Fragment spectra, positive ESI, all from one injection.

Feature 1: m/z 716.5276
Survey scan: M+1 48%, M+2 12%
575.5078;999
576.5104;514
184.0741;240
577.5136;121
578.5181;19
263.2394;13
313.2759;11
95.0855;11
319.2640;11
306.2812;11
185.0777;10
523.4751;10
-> The ion is C39H75NO8P+. (p = 1.00). tR 10.1 min.
Peak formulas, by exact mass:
- 184.0741 C5H15NO4P+
- 575.5078 C37H67O4+ (C2H8NO4P lost)
- 576.5104 C33H71NO4P+ (C6H4O4 lost)

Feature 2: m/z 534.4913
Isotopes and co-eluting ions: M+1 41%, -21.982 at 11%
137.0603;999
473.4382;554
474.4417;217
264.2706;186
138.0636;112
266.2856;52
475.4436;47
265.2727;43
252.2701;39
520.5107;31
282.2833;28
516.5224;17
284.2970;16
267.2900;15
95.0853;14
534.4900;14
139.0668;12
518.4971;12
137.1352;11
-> Best ion formula, uncertain: C34H64NO3+. (p = 0.51). tR 10.1 min.
Peak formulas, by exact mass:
- 137.0603 C8H9O2+
- 264.2706 C18H34N+
- 266.2856 C18H36N+
- 473.4382 C32H57O2+ (C2H7NO lost)
- 534.4900 precursor

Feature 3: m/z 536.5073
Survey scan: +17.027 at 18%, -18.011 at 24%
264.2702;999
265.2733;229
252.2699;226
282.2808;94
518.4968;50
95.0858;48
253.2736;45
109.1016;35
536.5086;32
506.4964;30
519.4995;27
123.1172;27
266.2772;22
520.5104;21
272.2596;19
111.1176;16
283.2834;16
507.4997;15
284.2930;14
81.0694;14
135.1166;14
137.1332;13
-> Fragments are those of a ceramide. Mass fits Cer 18:1;O2/16:1, C34H65NO3, as [M+H]+. tR 10.0 min.
Peak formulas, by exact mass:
- 95.0858 C7H11+
- 252.2699 C17H34N+
- 264.2702 C18H34N+
- 282.2808 C18H36NO+
- 518.4968 C34H64NO2+ (H2O lost)
- 536.5086 precursor

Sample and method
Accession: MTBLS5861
